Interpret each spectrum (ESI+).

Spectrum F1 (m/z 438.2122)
**DOMINANT (50-100%)** 143.0858 [C11H11+]	343.1544 [C20H23O5+]	375.1783	389.1581	403.1749 [C22H27O7+]	403.2147	421.1818
**MAJOR (15-50%)** 171.0806 [C12H11O+]	325.1444 [C20H21O4+]	357.1705 [C21H25O5+]
Call: Likely formula C22H28O8 ([M+NH4]+, ion C22H32NO8+). Eluted at 471 s.

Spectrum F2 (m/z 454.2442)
**DOMINANT (50-100%)** 100.0758
**MAJOR (15-50%)** 135.1017 [C6H15O3+]	341.1756 [C21H25O4+]	359.1491 [C20H23O6+]	373.2019 [C22H29O5+]	387.1850	401.1975	405.1462	419.2132	437.1691
Call: Composition C23H36NO8+; not identified further. Eluted at 469 s.

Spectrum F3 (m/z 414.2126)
**DOMINANT (50-100%)** 301.1439 [C18H21O4+]	319.1544 [C18H23O5+]	347.1494 [C19H23O6+]	365.1598 [C19H25O7+]	379.1752 [C20H27O7+]
**MAJOR (15-50%)** 259.1335	333.1702 [C19H25O5+]	351.1807 [C19H27O6+]	361.1646 [C20H25O6+]	397.1869 [C20H29O8+]
Call: Likely formula C20H28O8 ([M+NH4]+, ion C20H32NO8+). Eluted at 472 s.

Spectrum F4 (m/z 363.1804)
**DOMINANT (50-100%)** 285.1489 [C18H21O3+]	299.1646 [C19H23O3+]	345.1703 [C20H25O5+]	363.1807 [C20H27O6+ (precursor)]
**MAJOR (15-50%)** 157.1015 [C12H13+]	225.1276 [C16H17O+]	243.1377 [C16H19O2+]	303.1597 [C18H23O4+]	327.1593 [C20H23O4+]	331.1552 [C19H23O5+]
Call: Composition C20H27O6+; not identified further. Eluted at 466 s.

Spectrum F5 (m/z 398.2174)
**DOMINANT (50-100%)** 303.1597 [C18H23O4+]	317.1752 [C19H25O4+]	331.1545 [C19H23O5+]	349.1652 [C19H25O6+]	363.1805 [C20H27O6+]	381.1917 [C20H29O7+]
**MAJOR (15-50%)** 285.1489 [C18H21O3+]	321.1702 [C18H25O5+]	335.1858 [C19H27O5+]	345.1699 [C20H25O5+]
Call: Likely formula C20H28O7 ([M+NH4]+, ion C20H32NO7+). Eluted at 472 s.

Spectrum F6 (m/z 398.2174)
**DOMINANT (50-100%)** 303.1594 [C18H23O4+]	345.1702 [C20H25O5+]	349.1651 [C19H25O6+]	363.1807 [C20H27O6+]	381.1918 [C20H29O7+]
**MAJOR (15-50%)** 285.1489 [C18H21O3+]	317.1753 [C19H25O4+]	331.1544 [C19H23O5+]	335.1861 [C19H27O5+]	381.1530
Call: Likely formula C20H28O7 ([M+NH4]+, ion C20H32NO7+). Eluted at 465 s.

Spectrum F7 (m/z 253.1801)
**DOMINANT (50-100%)** 159.1170 [C12H15+]	173.1326 [C13H17+]	199.1481 [C15H19+]	217.1589 [C15H21O+]
**MAJOR (15-50%)** 119.0856 [C9H11+]	133.1012 [C10H13+]	147.1169 [C11H15+]	157.1013 [C12H13+]	161.0962	235.1693 [C15H23O2+]
Call: Likely formula C15H24O3 ([M+H]+, ion C15H25O3+). Eluted at 468 s.

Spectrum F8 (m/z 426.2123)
**DOMINANT (50-100%)** 313.1437 [C19H21O4+]	331.1543 [C19H23O5+]	345.1701 [C20H25O5+]	359.1492 [C20H23O6+]	363.1808 [C20H27O6+]	377.1600 [C20H25O7+]	391.1752 [C21H27O7+]	409.1861 [C21H29O8+]
**MAJOR (15-50%)** 271.1331	285.1489 [C18H21O3+]
Call: Likely formula C21H28O8 ([M+NH4]+, ion C21H32NO8+). Eluted at 468 s.

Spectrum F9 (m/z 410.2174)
**DOMINANT (50-100%)** 315.1595 [C19H23O4+]	347.1859 [C20H27O5+]	357.1699 [C21H25O5+]	375.1806 [C21H27O6+]	393.1918 [C21H29O7+]
**MAJOR (15-50%)** 269.1536 [C18H21O2+]	297.1487 [C19H21O3+]	329.1751 [C20H25O4+]	343.1544 [C20H23O5+]	361.1657 [C20H25O6+]
Call: Likely formula C21H28O7 ([M+NH4]+, ion C21H32NO7+). Eluted at 469 s.

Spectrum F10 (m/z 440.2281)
**DOMINANT (50-100%)** 327.1602 [C20H23O4+]	345.1711	359.1870	373.1664	391.1796	405.1919 [C22H29O7+]	423.2087
**MAJOR (15-50%)** 299.1653 [C19H23O3+]	377.1994	387.1812 [C22H27O6+]
Call: Composition C22H34NO8+; not identified further. Eluted at 467 s.

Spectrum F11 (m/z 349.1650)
**DOMINANT (50-100%)** 237.0913 [C16H13O2+]	263.1068 [C18H15O2+]	281.1175 [C18H17O3+]	313.1442 [C19H21O4+]
**MAJOR (15-50%)** 193.1014	209.0966	221.0965 [C16H13O+]	235.1121 [C17H15O+]	239.1069 [C16H15O2+]	253.1224 [C17H17O2+]
Call: Composition C19H25O6+; not identified further. Eluted at 467 s.

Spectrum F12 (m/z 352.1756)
**DOMINANT (50-100%)** 143.0857 [C11H11+]
**MAJOR (15-50%)** 189.0911 [C12H13O2+]
**MINOR (4-15%)** 171.1170 [C13H15+]	199.1119 [C14H15O+]	217.1226 [C14H17O2+]	261.1124 [C15H17O4+]	263.1279 [C15H19O4+]	289.1439 [C17H21O4+]	335.1491 [C18H23O6+]
Call: Likely formula C18H22O6 ([M+NH4]+, ion C18H26NO6+). Eluted at 469 s.

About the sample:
Source given for the study: environmental samples
Instrument: Q Exactive
Study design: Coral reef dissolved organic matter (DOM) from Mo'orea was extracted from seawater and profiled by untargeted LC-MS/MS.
This injection: method: Q Exactive LC-MS/MS, PPL extract; setting: coral reef, Mo'orea; material: seawater DOM (PPL extract)
Study: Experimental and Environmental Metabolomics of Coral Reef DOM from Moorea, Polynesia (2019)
